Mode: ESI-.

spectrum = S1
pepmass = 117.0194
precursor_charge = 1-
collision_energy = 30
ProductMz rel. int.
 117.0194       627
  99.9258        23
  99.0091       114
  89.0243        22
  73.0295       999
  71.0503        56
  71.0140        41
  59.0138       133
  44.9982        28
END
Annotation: The ion is C4H5O4-. Elutes at 0.1 min.

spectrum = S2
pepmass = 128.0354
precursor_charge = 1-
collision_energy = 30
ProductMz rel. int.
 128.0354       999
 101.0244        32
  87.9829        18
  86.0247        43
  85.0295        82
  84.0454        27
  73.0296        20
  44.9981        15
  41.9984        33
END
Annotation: The ion is C5H6NO3-. Elutes at 0.3 min.

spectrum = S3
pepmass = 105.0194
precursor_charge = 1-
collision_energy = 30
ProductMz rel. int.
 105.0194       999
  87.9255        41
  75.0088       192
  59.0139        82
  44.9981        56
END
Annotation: The ion is C3H5O4-. Elutes at 0.2 min.

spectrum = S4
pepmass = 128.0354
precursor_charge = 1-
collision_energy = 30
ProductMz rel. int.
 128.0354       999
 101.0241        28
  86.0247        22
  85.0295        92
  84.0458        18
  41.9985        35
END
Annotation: The ion is C5H6NO3-. Elutes at 0.4 min.

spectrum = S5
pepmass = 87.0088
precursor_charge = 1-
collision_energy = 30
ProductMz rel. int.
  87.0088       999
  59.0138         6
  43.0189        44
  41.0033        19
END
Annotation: The ion is C3H3O3-. Elutes at 0.0 min.

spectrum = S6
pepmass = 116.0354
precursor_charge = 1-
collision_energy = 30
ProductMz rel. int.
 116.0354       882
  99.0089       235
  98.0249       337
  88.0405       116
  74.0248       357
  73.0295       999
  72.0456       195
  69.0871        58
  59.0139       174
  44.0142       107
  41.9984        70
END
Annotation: Ion C4H6NO3-, likely [M-H]- of C4H7NO3; structure open. Elutes at 0.1 min.
Candidates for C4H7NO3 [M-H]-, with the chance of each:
Succinamic acid, NC(=O)CCC(=O)O (10%)
something else (90%)

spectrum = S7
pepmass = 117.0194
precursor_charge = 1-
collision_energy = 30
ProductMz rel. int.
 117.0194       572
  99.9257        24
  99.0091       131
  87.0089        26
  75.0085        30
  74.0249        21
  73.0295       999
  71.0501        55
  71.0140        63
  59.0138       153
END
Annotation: The ion is C4H5O4-. Elutes at 0.2 min.

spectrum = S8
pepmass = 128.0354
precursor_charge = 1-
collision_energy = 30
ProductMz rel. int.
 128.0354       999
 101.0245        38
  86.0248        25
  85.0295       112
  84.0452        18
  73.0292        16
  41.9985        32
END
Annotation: The ion is C5H6NO3-. Elutes at 0.2 min.

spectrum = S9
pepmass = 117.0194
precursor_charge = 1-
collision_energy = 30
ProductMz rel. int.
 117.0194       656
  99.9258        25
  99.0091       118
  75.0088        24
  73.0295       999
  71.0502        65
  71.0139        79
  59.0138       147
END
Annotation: The ion is C4H5O4-. Elutes at 0.3 min.

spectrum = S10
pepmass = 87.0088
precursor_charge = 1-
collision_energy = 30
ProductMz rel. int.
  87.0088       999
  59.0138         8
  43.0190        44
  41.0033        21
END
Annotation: The ion is C3H3O3-. Elutes at 0.1 min.

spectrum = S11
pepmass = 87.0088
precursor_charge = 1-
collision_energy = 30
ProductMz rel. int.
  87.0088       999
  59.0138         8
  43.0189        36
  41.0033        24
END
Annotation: The ion is C3H3O3-. Elutes at 0.3 min.

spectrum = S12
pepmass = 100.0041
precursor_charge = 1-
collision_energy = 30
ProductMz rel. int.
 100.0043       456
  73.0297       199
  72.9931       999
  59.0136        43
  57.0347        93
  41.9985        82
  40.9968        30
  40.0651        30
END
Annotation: Ion C3H2NO3-, likely [M-H]- of C3H3NO3; structure open. Elutes at 0.1 min.
Candidates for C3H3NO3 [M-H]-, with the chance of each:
2-cyano-2-hydroxyacetic acid, N#CC(O)C(=O)O (in silico) (15%)
[C-]#[N+]C(O)C(=O)O (in silico) (5%)
something else (80%)

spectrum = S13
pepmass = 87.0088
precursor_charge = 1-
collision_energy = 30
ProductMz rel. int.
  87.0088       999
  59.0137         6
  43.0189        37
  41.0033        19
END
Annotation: The ion is C3H3O3-. Elutes at 0.2 min.

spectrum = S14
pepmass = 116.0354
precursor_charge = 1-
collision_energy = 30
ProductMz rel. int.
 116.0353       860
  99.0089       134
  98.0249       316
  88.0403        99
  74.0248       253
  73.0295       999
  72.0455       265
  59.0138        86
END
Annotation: Ion C4H6NO3-, likely [M-H]- of C4H7NO3; structure open. Elutes at 0.4 min.
Candidates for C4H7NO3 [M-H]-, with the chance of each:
Succinamic acid, NC(=O)CCC(=O)O (10%)
something else (90%)

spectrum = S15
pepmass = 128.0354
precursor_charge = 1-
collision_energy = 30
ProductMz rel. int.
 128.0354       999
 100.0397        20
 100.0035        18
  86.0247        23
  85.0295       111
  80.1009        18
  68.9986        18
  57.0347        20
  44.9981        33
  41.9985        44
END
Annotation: The ion is C5H6NO3-. Elutes at 0.1 min.

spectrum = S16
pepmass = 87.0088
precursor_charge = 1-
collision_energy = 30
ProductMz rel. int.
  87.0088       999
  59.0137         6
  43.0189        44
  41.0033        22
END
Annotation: The ion is C3H3O3-. Elutes at 0.4 min.

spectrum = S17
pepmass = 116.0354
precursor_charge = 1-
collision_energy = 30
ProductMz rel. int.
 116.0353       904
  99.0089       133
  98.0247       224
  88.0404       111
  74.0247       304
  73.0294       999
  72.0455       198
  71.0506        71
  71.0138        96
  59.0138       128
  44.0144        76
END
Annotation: Ion C4H6NO3-, likely [M-H]- of C4H7NO3; structure open. Elutes at 0.3 min.
Candidates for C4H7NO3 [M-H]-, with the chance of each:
Succinamic acid, NC(=O)CCC(=O)O (10%)
something else (90%)

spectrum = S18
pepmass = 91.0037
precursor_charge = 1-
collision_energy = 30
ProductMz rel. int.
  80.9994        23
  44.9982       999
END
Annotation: The ion is C2H3O4-. Elutes at 0.1 min.

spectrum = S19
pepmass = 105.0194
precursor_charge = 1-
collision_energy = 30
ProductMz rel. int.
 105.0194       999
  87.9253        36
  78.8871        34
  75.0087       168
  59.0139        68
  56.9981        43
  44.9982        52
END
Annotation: The ion is C3H5O4-. Elutes at 0.4 min.

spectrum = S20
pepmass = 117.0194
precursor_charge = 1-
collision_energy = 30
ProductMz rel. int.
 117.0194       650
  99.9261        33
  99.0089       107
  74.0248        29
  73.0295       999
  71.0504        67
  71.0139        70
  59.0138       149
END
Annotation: The ion is C4H5O4-. Elutes at 0.0 min.

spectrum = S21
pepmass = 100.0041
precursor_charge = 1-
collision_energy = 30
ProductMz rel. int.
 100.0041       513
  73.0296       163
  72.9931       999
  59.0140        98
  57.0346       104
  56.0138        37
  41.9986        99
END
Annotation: Ion C3H2NO3-, likely [M-H]- of C3H3NO3; structure open. Elutes at 0.3 min.
Candidates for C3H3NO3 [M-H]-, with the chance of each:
2-cyano-2-hydroxyacetic acid, N#CC(O)C(=O)O (in silico) (15%)
[C-]#[N+]C(O)C(=O)O (in silico) (5%)
something else (80%)

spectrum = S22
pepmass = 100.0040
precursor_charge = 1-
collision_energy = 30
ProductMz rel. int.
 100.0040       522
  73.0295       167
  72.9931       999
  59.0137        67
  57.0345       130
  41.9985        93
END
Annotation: Ion C3H2NO3-, likely [M-H]- of C3H3NO3; structure open. Elutes at 0.4 min.
Candidates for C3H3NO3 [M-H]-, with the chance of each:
2-cyano-2-hydroxyacetic acid, N#CC(O)C(=O)O (in silico) (15%)
[C-]#[N+]C(O)C(=O)O (in silico) (5%)
something else (80%)

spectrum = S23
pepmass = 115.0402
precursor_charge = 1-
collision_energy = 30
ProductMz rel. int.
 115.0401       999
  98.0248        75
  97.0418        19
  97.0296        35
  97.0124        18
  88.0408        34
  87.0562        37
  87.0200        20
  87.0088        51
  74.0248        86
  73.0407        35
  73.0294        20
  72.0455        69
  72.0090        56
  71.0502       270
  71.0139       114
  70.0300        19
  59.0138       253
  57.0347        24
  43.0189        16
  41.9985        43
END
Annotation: Ion C5H7O3-, likely [M-H]- of C5H8O3; structure open. Likely class: Fatty Acyls. Elutes at 0.4 min.
Candidates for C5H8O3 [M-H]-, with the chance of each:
5-oxopentanoate, O=CCCCC(=O)O (49%)
Levulinic acid, CC(=O)CCC(=O)O (4%)
something else (47%)

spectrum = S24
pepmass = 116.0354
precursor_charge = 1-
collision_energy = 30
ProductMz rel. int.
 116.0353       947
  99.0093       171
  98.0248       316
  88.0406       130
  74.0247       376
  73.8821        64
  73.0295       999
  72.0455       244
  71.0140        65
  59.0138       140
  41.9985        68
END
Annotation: Ion C4H6NO3-, likely [M-H]- of C4H7NO3; structure open. Elutes at 0.2 min.
Candidates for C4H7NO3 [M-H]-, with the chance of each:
Succinamic acid, NC(=O)CCC(=O)O (10%)
something else (90%)

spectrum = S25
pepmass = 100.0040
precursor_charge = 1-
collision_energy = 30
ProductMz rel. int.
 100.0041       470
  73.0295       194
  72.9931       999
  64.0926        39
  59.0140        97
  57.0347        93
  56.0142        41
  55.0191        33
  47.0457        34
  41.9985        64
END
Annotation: Ion C3H2NO3-, likely [M-H]- of C3H3NO3; structure open. Elutes at 0.2 min.
Candidates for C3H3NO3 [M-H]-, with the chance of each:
2-cyano-2-hydroxyacetic acid, N#CC(O)C(=O)O (in silico) (15%)
[C-]#[N+]C(O)C(=O)O (in silico) (5%)
something else (80%)

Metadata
Source: Lacticaseibacillus casei
Acquired on: Thermo Orbitrap Exploris 120
Preparation in this study: Cells grown overnight in MRS, treated with 1.5 mM H2O2 for 2 h at 37 C, washed, pelleted. UPLC (HSS T3 reversed phase) with Orbitrap Exploris 120, positive and negative modes, DDA.
Method: negative ion mode, reversed phase
Dose: 1.5 mM
Genotype: evolved strain
Time: 2 hours
Treatment: hydrogen peroxide oxidative stress
Material: bacterial cells
Medium: MRS
Data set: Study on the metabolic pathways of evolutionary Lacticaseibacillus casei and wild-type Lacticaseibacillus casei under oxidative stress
